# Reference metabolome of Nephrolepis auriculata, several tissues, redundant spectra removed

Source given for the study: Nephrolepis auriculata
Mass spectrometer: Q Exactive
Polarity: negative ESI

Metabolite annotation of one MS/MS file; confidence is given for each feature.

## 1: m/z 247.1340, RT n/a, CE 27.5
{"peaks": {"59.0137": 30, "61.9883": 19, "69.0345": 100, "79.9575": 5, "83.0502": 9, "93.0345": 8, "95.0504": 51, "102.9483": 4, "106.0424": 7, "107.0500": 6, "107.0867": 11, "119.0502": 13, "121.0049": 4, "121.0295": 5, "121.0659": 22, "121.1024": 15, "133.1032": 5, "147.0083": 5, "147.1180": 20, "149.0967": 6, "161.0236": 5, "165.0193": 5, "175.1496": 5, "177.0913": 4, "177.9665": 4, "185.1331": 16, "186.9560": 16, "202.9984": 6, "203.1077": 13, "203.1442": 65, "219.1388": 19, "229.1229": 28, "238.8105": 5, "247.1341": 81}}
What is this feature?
The ion is C15H19O3-. (p = 1.00).
Fragment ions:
- m/z 59.0137 C2H3O2- (C13H16O lost)
- m/z 69.0345 C4H5O- (C11H14O2 lost)
- m/z 83.0502 C5H7O- (C10H12O2 lost)
- m/z 93.0345 C6H5O- (C9H14O2 lost)
- m/z 95.0504 C6H7O- (C9H12O2 lost)
- m/z 107.0500 C7H7O- (C8H12O2 lost)
- m/z 107.0867 C8H11- (C7H8O3 lost)
- m/z 119.0502 C8H7O- (C7H12O2 lost)
- m/z 121.0295 C7H5O2- (C8H14O lost)
- m/z 121.0659 C8H9O- (C7H10O2 lost)
- m/z 121.1024 C9H13- (C6H6O3 lost)
- m/z 133.1032 C10H13- (C5H6O3 lost)
- m/z 147.1180 C11H15- (C4H4O3 lost)
- m/z 149.0967 C10H13O- (C5H6O2 lost)
- m/z 175.1496 C13H19- (C2O3 lost)
- m/z 203.1077 C13H15O2- (C2H4O lost)
- m/z 203.1442 C14H19O- (CO2 lost)
- m/z 219.1388 C14H19O2- (CO lost)
- m/z 247.1341 C15H19O3- precursor

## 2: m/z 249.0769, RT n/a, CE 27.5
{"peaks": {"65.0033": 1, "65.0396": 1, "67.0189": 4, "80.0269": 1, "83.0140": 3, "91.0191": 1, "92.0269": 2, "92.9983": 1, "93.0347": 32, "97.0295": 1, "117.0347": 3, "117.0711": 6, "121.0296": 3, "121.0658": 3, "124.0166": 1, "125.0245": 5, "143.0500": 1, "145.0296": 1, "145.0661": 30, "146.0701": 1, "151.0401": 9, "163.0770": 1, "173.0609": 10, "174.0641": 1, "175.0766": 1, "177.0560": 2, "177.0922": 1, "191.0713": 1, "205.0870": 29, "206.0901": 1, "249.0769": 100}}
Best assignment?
Ion C13H13O5-, likely [M-H]- of C13H14O5; structure open. (p = 0.99).
Fragment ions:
- m/z 65.0033 C4HO- (C9H12O4 lost)
- m/z 67.0189 C4H3O- (C9H10O4 lost)
- m/z 83.0140 C4H3O2- (C9H10O3 lost)
- m/z 93.0347 C6H5O- (C7H8O4 lost)
- m/z 97.0295 C5H5O2- (C8H8O3 lost)
- m/z 117.0347 C8H5O- (C5H8O4 lost)
- m/z 117.0711 C9H9- (C4H4O5 lost)
- m/z 121.0296 C7H5O2- (C6H8O3 lost)
- m/z 121.0658 C8H9O- (C5H4O4 lost)
- m/z 125.0245 C6H5O3- (C7H8O2 lost)
- m/z 145.0661 C10H9O- (C3H4O4 lost)
- m/z 151.0401 C8H7O3- (C5H6O2 lost)
- m/z 173.0609 C11H9O2- (C2H4O3 lost)
- m/z 175.0766 C11H11O2- (C2H2O3 lost)
- m/z 177.0560 C10H9O3- (C3H4O2 lost)
- m/z 205.0870 C12H13O3- (CO2 lost)
- m/z 249.0769 C13H13O5- precursor

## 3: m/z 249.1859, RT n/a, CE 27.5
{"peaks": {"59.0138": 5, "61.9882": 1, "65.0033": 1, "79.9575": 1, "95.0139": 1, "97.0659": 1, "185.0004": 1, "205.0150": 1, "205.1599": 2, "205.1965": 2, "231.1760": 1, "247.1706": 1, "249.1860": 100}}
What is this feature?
The ion is C16H25O2-. Class: Fatty Acyls. (p = 1.00).
Fragment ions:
- m/z 59.0138 C2H3O2- (C14H22 lost)
- m/z 65.0033 C4HO- (C12H24O lost)
- m/z 95.0139 C5H3O2- (C11H22 lost)
- m/z 97.0659 C6H9O- (C10H16O lost)
- m/z 205.1599 C14H21O- (C2H4O lost)
- m/z 205.1965 C15H25- (CO2 lost)
- m/z 231.1760 C16H23O- (H2O lost)
- m/z 249.1860 C16H25O2- precursor

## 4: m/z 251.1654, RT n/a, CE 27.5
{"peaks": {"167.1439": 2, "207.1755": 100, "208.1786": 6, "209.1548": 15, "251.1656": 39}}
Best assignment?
Ion C15H23O3-, likely [M-H]- of C15H24O3; structure open. (p = 0.92).
Fragment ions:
- m/z 207.1755 C14H23O- (CO2 lost)
- m/z 209.1548 C13H21O2- (C2H2O lost)
- m/z 251.1656 C15H23O3- precursor

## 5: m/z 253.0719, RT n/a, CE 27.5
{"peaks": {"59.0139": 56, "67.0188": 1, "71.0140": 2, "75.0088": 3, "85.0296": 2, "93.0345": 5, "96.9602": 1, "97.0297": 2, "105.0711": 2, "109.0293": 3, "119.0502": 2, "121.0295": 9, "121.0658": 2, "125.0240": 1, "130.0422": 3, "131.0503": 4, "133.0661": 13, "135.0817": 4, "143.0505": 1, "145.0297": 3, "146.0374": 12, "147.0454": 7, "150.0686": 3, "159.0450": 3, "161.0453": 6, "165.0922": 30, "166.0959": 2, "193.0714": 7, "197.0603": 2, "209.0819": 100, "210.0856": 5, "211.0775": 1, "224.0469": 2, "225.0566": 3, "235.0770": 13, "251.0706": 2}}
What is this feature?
Ion C12H13O6-, likely [M-H]- of C12H14O6; structure open. (p = 0.93).
Fragment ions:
- m/z 59.0139 C2H3O2- (C10H10O4 lost)
- m/z 93.0345 C6H5O- (C6H8O5 lost)
- m/z 121.0295 C7H5O2- (C5H8O4 lost)
- m/z 131.0503 C9H7O- (C3H6O5 lost)
- m/z 133.0661 C9H9O- (C3H4O5 lost)
- m/z 135.0817 C9H11O- (C3H2O5 lost)
- m/z 146.0374 C9H6O2-•
- m/z 147.0454 C9H7O2- (C3H6O4 lost)
- m/z 161.0453 C6H9O5- (C6H4O lost)
- m/z 165.0922 C10H13O2- (C2O4 lost)
- m/z 209.0819 C11H13O4- (CO2 lost)

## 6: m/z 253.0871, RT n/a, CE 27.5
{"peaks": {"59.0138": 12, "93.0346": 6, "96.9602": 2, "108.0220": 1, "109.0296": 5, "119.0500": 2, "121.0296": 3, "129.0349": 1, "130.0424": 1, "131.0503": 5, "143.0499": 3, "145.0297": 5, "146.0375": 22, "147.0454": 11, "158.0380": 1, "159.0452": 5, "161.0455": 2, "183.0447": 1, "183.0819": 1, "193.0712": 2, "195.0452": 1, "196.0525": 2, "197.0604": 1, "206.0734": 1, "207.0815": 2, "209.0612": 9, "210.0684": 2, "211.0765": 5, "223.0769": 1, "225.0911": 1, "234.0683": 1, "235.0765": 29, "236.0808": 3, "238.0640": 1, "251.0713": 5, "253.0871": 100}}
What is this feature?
The ion is C16H13O3-. (p = 1.00).
Fragment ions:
- m/z 59.0138 C2H3O2- (C14H10O lost)
- m/z 93.0346 C6H5O- (C10H8O2 lost)
- m/z 109.0296 C6H5O2- (C10H8O lost)
- m/z 119.0500 C8H7O- (C8H6O2 lost)
- m/z 121.0296 C7H5O2- (C9H8O lost)
- m/z 131.0503 C9H7O- (C7H6O2 lost)
- m/z 143.0499 C10H7O- (C6H6O2 lost)
- m/z 145.0297 C9H5O2- (C7H8O lost)
- m/z 146.0375 C9H6O2-•
- m/z 147.0454 C9H7O2- (C7H6O lost)
- m/z 159.0452 C10H7O2- (C6H6O lost)
- m/z 207.0815 C15H11O- (CH2O2 lost)
- m/z 209.0612 C14H9O2- (C2H4O lost)
- m/z 211.0765 C14H11O2- (C2H2O lost)
- m/z 235.0765 C16H11O2- (H2O lost)
- m/z 253.0871 C16H13O3- precursor

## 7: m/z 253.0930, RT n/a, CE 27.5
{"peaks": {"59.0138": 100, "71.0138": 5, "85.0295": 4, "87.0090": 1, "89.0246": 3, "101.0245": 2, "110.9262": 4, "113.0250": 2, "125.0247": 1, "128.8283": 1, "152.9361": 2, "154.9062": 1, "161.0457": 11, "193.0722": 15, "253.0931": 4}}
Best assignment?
The ion is C9H17O8-. Class: Organooxygen compounds. (p = 1.00).
Fragment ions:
- m/z 59.0138 C2H3O2- (C7H14O6 lost)
- m/z 71.0138 C3H3O2- (C6H14O6 lost)
- m/z 161.0457 C6H9O5- (C3H8O3 lost)
- m/z 193.0722 C7H13O6- (C2H4O2 lost)
- m/z 253.0931 C9H17O8- precursor

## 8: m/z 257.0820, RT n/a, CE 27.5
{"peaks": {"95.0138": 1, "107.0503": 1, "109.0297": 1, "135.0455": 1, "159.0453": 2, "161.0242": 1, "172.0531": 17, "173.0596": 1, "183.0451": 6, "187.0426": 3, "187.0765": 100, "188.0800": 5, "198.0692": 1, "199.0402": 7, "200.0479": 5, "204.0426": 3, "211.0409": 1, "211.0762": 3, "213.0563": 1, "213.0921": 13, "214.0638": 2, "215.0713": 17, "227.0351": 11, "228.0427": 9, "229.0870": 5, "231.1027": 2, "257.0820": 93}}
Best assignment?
Ion C15H13O4-, likely [M-H]- of C15H14O4; structure open. (p = 0.98).
Fragment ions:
- m/z 172.0531 C11H8O2-•
- m/z 183.0451 C12H7O2- (C3H6O2 lost)
- m/z 187.0765 C12H11O2- (C3H2O2 lost)
- m/z 199.0402 C12H7O3- (C3H6O lost)
- m/z 213.0921 C14H13O2- (CO2 lost)
- m/z 215.0713 C13H11O3- (C2H2O lost)
- m/z 227.0351 C13H7O4- (C2H6 lost)
- m/z 229.0870 C14H13O3- (CO lost)
- m/z 257.0820 C15H13O4- precursor
